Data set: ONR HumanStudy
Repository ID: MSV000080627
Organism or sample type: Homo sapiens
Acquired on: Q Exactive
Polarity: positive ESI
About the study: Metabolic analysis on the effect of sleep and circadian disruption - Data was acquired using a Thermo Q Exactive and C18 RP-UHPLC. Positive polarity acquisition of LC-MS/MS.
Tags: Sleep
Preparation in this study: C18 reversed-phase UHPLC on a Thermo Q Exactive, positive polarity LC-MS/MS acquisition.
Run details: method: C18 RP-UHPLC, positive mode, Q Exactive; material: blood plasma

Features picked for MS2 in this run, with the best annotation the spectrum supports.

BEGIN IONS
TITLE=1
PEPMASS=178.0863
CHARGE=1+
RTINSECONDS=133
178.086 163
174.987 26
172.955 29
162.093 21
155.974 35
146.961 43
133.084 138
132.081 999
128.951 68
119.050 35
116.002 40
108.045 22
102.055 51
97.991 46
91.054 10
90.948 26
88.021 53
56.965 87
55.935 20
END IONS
Ion C10H12NO2+, likely [M+H]+ of C10H11NO2; structure open.
Fragment ions: 102.055 C4H8NO2+ (C6H4 lost); 132.081 C9H10N+ (CH2O2 lost); 178.086 precursor

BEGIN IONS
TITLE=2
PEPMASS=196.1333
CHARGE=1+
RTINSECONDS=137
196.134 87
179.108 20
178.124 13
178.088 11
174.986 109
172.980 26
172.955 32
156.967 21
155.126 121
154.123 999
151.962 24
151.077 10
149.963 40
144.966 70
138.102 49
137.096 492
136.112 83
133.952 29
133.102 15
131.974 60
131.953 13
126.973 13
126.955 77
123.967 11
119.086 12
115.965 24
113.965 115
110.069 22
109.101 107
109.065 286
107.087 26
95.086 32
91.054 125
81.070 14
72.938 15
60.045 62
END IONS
Composition C11H18NO2+; not identified further.
Fragment ions: 60.045 C2H6NO+ (C9H12O lost); 91.054 C7H7+ (C4H11NO2 lost); 109.065 C7H9O+ (C4H9NO lost); 109.101 C8H13+ (C3H5NO2 lost); 136.112 C9H14N+ (C2H4O2 lost); 137.096 C9H13O+ (C2H5NO lost); 154.123 C9H16NO+ (C2H2O lost); 196.134 precursor

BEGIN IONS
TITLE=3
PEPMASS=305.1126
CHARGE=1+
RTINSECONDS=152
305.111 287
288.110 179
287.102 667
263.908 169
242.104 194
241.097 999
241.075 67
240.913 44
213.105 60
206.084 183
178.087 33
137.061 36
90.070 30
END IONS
Ion C15H17N2O5+, likely [M+H]+ of C15H16N2O5; structure open.
Fragment ions: 206.084 C14H10N2+•; 241.097 C14H13N2O2+ (CH2O2 + H2O lost); 242.104 C14H14N2O2+•; 287.102 C15H15N2O4+ (H2O lost); 288.110 C15H16N2O4+•; 305.111 precursor

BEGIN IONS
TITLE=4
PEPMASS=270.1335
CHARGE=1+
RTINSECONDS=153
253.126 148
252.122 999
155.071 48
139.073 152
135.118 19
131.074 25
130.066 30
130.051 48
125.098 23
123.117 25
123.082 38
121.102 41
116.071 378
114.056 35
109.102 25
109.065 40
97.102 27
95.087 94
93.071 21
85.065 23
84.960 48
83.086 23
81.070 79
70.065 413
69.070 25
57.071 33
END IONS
Ion C13H20NO5+, likely [M+H]+ of C13H19NO5; structure open.
Fragment ions: 70.065 C4H8N+; 81.070 C6H9+ (C7H11NO5 lost); 109.065 C7H9O+ (C6H11NO4 lost); 116.071 C5H10NO2+ (C8H10O3 lost); 121.102 C9H13+ (C4H7NO5 lost); 252.122 C13H18NO4+ (H2O lost)
Candidates for C13H19NO5 [M+H]+, with the chance of each: O=C(O)C1CCCCC1C(=O)N1CCCC1C(=O)O (in silico), p=0.18; other, p=0.82

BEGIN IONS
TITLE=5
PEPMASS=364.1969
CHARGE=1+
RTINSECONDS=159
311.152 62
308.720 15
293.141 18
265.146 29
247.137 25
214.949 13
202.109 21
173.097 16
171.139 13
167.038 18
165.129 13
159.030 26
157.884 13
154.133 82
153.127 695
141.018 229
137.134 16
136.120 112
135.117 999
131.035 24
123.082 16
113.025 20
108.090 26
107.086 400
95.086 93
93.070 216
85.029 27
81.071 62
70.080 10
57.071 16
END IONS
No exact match. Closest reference: 2-(hydroxymethyl)-6-(6-hydroxy-6-methyl-3-propan-2-ylcyclohex-3-en-1-yl)oxyoxane-3,4,5-triol, CC(C)C1=CCC(C)(O)C(OC2OC(CO)C(O)C(O)C2O)C1 ([M+NH4]+ 350.2173), shifted by +13.9793 (+O -H2). That gives C16H26O8 ([M+NH4]+). The scaffold is a hypothesis.
Fragment ions: 57.071 C4H9+; 81.071 C6H9+; 85.029 C4H5O2+; 93.070 C7H9+; 95.086 C7H11+; 107.086 C8H11+; 135.117 C10H15+; 141.018 C6H5O4+; 153.127 C10H17O+

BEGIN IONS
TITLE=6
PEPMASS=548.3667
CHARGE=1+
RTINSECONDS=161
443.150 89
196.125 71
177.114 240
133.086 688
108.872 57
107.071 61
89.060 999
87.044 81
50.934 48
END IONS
Composition C24H54NO12+; not identified further.
Fragment ions: 87.044 C4H7O2+; 89.060 C4H9O2+; 133.086 C6H13O3+; 177.114 C11H15NO+•

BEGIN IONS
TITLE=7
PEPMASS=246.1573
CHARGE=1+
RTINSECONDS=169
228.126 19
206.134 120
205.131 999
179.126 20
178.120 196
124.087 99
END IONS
Composition C12H21N3NaO+; not identified further. This ion alone may not settle the call.
Fragment ions: 124.087 C6H10N3+ (C6H11NaO lost); 178.120 C9H17NNaO+ (C3H4N2 lost); 205.131 C10H18N2NaO+ (C2H3N lost)

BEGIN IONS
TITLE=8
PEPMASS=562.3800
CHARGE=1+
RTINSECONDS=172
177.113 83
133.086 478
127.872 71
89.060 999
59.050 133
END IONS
Ion C25H56NO12+, likely [M+NH4]+ of C25H52O12; structure open. Likely class: Organooxygen compounds.
Fragment ions: 59.050 C3H7O+; 89.060 C4H9O2+; 133.086 C6H13O3+; 177.113 C8H17O4+
Candidates for C25H52O12 [M+NH4]+, with the chance of each: CC(C)OCCOCCOCCOCCOCCOCCOCCOCCOCCOCCOCCO, p=0.06; CCOCCOCCOCCOCCOCCOCCOCCOCCOCCOCCOCCOC, p=0.05; CC(COCCOCCOCCOCCOCCO)OCC(C)OCC(C)OCCOCCOCCO (in silico), p=0.04; other, p=0.85

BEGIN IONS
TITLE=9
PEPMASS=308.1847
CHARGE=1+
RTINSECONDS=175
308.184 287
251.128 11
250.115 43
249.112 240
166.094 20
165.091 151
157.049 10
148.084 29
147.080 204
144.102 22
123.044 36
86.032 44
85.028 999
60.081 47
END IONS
Composition C17H26NO4+; not identified further.
Fragment ions: 60.081 C3H10N+; 85.028 C4H5O2+; 147.080 C10H11O+ (C7H15NO3 lost); 165.091 C10H13O2+ (C7H13NO2 lost); 249.112 C14H17O4+ (C3H9N lost); 308.184 precursor

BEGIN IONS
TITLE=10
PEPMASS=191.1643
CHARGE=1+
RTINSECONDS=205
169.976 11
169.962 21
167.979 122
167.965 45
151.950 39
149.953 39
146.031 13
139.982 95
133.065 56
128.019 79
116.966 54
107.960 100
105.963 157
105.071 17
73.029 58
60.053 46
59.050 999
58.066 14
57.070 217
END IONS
Ion C10H23O3+, likely [M+H]+ of C10H22O3; structure open. Likely class: Organooxygen compounds.
Fragment ions: 57.070 C4H9+ (C6H14O3 lost); 59.050 C3H7O+ (C7H16O2 lost); 73.029 C3H5O2+ (C7H18O lost)
Candidates for C10H22O3 [M+H]+, with the chance of each: 1-(1-butoxypropan-2-yloxy)propan-2-ol, CCCCOCC(C)OCC(C)O, p=0.21; 3-(3-butoxypropoxy)propan-1-ol, CCCCOCCCOCCCO (in silico), p=0.05; 2-(2-butoxypropoxy)propan-1-ol, CCCCOC(C)COC(C)CO, p=0.04; other, p=0.70

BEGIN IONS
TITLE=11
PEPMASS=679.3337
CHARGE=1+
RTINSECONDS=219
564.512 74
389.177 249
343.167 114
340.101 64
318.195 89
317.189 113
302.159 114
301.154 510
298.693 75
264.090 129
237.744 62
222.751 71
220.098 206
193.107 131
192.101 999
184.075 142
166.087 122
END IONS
No annotation.

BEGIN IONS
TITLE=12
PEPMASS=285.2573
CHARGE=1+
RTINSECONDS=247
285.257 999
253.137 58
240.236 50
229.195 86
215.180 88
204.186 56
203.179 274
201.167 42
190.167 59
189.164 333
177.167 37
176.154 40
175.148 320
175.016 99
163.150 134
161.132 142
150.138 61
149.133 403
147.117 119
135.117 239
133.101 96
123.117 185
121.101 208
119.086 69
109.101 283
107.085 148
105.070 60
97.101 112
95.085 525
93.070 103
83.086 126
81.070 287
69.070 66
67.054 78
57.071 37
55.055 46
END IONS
Composition C21H33+; not identified further.
Fragment ions: 55.055 C4H7+; 57.071 C4H9+; 67.054 C5H7+; 69.070 C5H9+; 81.070 C6H9+; 83.086 C6H11+; 93.070 C7H9+ (C14H24 lost); 95.085 C7H11+ (C14H22 lost); 97.101 C7H13+ (C14H20 lost); 105.070 C8H9+ (C13H24 lost); 107.085 C8H11+ (C13H22 lost); 109.101 C8H13+ (C13H20 lost); 119.086 C9H11+ (C12H22 lost); 121.101 C9H13+ (C12H20 lost); 123.117 C9H15+ (C12H18 lost); 133.101 C10H13+ (C11H20 lost); 135.117 C10H15+ (C11H18 lost); 147.117 C11H15+ (C10H18 lost); 149.133 C11H17+ (C10H16 lost); 161.132 C12H17+ (C9H16 lost); 175.148 C13H19+ (C8H14 lost); 189.164 C14H21+ (C7H12 lost); 203.179 C15H23+ (C6H10 lost); 215.180 C16H23+ (C5H10 lost); 229.195 C17H25+ (C4H8 lost); 285.257 precursor
Candidates, with the chance of each: pregnanediol, CC(O)C1CCC2C3CCC4CC(O)CCC4(C)C3CCC12C as [M+H-2H2O]+, p=0.30; C=C1CCC(=CC=C2CCCC3(C)C(C)CCC23)CC1C as [M+H]+, p=0.06; bolasterone m, CC1CC2CC(O)CCC2(C)C2CCC3(C)C(CCC3(C)O)C12 as [M+H-2H2O]+, p=0.03; other, p=0.61

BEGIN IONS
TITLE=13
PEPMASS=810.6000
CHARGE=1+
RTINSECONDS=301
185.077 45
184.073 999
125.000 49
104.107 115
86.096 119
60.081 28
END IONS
phosphatidylcholine; PC 38:4; C46H84NO8P; [M+H]+.
Fragment ions: 86.096 C5H12N+; 104.107 C5H14NO+; 125.000 C2H6O4P+; 184.073 C5H15NO4P+

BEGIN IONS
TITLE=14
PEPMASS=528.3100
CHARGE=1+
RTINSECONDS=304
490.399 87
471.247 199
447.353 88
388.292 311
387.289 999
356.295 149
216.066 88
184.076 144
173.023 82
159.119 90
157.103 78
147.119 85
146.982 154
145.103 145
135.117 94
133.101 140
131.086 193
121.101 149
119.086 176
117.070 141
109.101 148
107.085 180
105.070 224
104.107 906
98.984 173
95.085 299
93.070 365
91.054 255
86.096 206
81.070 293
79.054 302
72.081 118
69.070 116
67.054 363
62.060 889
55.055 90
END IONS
Composition C27H47NO7P+; not identified further. Likely class: Glycerophospholipids.
Fragment ions: 55.055 C4H7+; 62.060 C2H8NO+; 67.054 C5H7+; 69.070 C5H9+; 72.081 C4H10N+; 79.054 C6H7+; 81.070 C6H9+; 86.096 C5H12N+; 91.054 C7H7+; 93.070 C7H9+; 95.085 C7H11+; 98.984 H4O4P+; 104.107 C5H14NO+; 105.070 C8H9+; 107.085 C8H11+; 109.101 C8H13+; 117.070 C9H9+; 119.086 C9H11+; 121.101 C9H13+; 131.086 C10H11+; 133.101 C10H13+; 135.117 C10H15+; 184.076 C12H10NO+; 216.066 C12H10NO3+; 356.295 C24H38NO+ (C3H9O6P lost); 387.289 C25H39O3+ (C2H8NO4P lost)

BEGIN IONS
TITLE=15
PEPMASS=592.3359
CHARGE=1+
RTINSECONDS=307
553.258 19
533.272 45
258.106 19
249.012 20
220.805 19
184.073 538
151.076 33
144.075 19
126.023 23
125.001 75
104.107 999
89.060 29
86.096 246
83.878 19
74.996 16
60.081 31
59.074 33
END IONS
Lipid LPC 22:5 (C30H52NO7P, [M+Na]+); chains and positions are not fixed. This ion alone may not settle the call.
Fragment ions: 86.096 C5H12N+; 104.107 C5H14NO+

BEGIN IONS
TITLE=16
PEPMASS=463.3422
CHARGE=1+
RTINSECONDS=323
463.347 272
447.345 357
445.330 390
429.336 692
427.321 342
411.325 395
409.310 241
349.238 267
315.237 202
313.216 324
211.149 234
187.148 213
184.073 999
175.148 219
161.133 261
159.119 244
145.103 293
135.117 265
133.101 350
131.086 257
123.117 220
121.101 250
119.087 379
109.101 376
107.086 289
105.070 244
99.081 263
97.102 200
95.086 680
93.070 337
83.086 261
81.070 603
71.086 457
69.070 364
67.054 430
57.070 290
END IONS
The ion is best explained as C28H47O5+.
Fragment ions: 57.070 C4H9+; 67.054 C5H7+; 69.070 C5H9+; 71.086 C5H11+; 81.070 C6H9+; 83.086 C6H11+; 93.070 C7H9+; 95.086 C7H11+; 99.081 C6H11O+; 105.070 C8H9+; 107.086 C8H11+; 109.101 C8H13+; 121.101 C9H13+; 123.117 C9H15+; 131.086 C10H11+; 133.101 C10H13+; 135.117 C10H15+; 161.133 C12H17+; 175.148 C13H19+; 184.073 C9H12O4+•; 187.148 C14H19+; 211.149 C16H19+; 349.238 C21H33O4+ (C7H14O lost); 409.310 C28H41O2+ (3 H2O lost); 427.321 C28H43O3+ (2 H2O lost); 445.330 C28H45O4+ (H2O lost)

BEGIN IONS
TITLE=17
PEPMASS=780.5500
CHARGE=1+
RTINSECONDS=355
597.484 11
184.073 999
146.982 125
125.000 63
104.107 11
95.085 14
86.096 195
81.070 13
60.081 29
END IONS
Composition C44H79NO8P+; not identified further.
Fragment ions: 86.096 C5H12N+; 125.000 C2H6O4P+; 184.073 C5H15NO4P+

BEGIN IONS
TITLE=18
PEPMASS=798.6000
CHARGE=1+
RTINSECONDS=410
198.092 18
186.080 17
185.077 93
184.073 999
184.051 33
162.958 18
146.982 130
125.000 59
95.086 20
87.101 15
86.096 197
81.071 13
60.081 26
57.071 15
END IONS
Best ion formula, uncertain: C45H85NO8P+.
Fragment ions: 86.096 C5H12N+; 125.000 C2H6O4P+; 184.073 C5H15NO4P+

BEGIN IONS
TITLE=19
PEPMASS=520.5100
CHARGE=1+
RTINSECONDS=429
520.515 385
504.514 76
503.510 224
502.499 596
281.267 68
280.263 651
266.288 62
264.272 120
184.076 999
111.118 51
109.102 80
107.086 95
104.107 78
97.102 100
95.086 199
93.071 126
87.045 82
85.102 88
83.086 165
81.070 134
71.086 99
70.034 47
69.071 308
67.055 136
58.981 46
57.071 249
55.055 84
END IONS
Formula only (level 4): ion C34H66NO2+; adduct uncertain.
Fragment ions: 55.055 C4H7+; 57.071 C4H9+; 67.055 C5H7+; 69.071 C5H9+; 71.086 C5H11+; 81.070 C6H9+; 83.086 C6H11+; 85.102 C6H13+; 87.045 C4H7O2+; 93.071 C7H9+; 95.086 C7H11+; 97.102 C7H13+; 104.107 C5H14NO+; 107.086 C8H11+; 109.102 C8H13+; 280.263 C18H34NO+; 502.499 C34H64NO+ (H2O lost)
